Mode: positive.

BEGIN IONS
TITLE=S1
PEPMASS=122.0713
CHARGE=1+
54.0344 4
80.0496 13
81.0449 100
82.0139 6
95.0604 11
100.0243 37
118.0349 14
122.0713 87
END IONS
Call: Ion formula C6H8N3+; adduct and structure open. tR 0.3 min.
Peak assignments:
  54.0344 = C3H4N+ (C3H4N2 lost)
  80.0496 = C5H6N+ (CH2N2 lost)
  81.0449 = C4H5N2+ (C2H3N lost)
  95.0604 = C5H7N2+ (HCN lost)
  122.0713 = precursor

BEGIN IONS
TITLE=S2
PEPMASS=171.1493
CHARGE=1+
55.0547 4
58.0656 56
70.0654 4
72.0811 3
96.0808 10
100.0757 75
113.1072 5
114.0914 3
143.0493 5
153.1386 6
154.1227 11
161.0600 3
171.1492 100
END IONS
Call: Ion formula C9H19N2O+; adduct and structure open. tR 0.3 min.
Peak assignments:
  55.0547 = C4H7+ (C5H12N2O lost)
  58.0656 = C3H8N+ (C6H11NO lost)
  70.0654 = C4H8N+ (C5H11NO lost)
  72.0811 = C4H10N+ (C5H9NO lost)
  96.0808 = C6H10N+ (C3H9NO lost)
  100.0757 = C5H10NO+ (C4H9N lost)
  113.1072 = C6H13N2+ (C3H6O lost)
  114.0914 = C6H12NO+ (C3H7N lost)
  153.1386 = C9H17N2+ (H2O lost)
  154.1227 = C9H16NO+ (NH3 lost)
  171.1492 = precursor

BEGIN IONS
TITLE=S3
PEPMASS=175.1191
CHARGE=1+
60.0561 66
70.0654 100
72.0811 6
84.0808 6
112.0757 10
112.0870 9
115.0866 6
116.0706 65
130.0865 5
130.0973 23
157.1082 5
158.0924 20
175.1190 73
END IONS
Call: Neutral formula C6H14N4O2 ([M+H]+); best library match Arginine, SMILES NC(N)=NCCCC(N)C(=O)O. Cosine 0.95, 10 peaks. tR 0.3 min.
Peak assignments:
  70.0654 = C4H8N+ (C2H7N3O2 lost)
  72.0811 = C4H10N+ (C2H5N3O2 lost)
  112.0870 = C5H10N3+ (CH5NO2 lost)
  115.0866 = C5H11N2O+ (CH4N2O lost)
  116.0706 = C5H10NO2+ (piece *CCCC(N)C(=O)O)
  130.0973 = C5H12N3O+ (CH3NO lost)
  157.1082 = C6H13N4O+ (H2O lost)
  158.0924 = C6H12N3O2+ (NH3 lost)
  175.1190 = precursor

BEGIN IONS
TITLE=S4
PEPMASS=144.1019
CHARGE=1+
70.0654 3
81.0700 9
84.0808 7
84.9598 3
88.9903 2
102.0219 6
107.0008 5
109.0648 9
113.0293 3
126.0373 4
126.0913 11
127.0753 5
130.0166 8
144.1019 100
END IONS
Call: Ion formula C7H14NO2+; adduct and structure open. tR 0.3 min.
Peak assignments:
  70.0654 = C4H8N+ (C3H6O2 lost)
  81.0700 = C6H9+ (CH5NO2 lost)
  84.0808 = C5H10N+ (C2H4O2 lost)
  109.0648 = C7H9O+ (H2O + NH3 lost)
  126.0913 = C7H12NO+ (H2O lost)
  127.0753 = C7H11O2+ (NH3 lost)
  144.1019 = precursor

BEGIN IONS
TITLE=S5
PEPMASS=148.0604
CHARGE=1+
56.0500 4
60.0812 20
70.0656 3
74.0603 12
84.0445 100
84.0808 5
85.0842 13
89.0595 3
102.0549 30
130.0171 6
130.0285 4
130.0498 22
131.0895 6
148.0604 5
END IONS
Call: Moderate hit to glutamic acid, NC(CCC(=O)O)C(=O)O; C5H9NO4 as [M+H]+. The formula is firmer than the structure. Class: Organic acids and derivatives / Carboxylic acids and derivatives. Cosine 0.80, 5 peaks. tR 0.3 min.
Peak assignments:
  56.0500 = C3H6N+ (C2H4O4 lost)
  84.0445 = C4H6NO+ (CH2O2 + H2O lost)
  102.0549 = C4H8NO2+ (CH2O2 lost)
  130.0498 = C5H8NO3+ (H2O lost)
  148.0604 = precursor

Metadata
Source given for the study: environmental samples
Acquired on: Q Exactive
Preparation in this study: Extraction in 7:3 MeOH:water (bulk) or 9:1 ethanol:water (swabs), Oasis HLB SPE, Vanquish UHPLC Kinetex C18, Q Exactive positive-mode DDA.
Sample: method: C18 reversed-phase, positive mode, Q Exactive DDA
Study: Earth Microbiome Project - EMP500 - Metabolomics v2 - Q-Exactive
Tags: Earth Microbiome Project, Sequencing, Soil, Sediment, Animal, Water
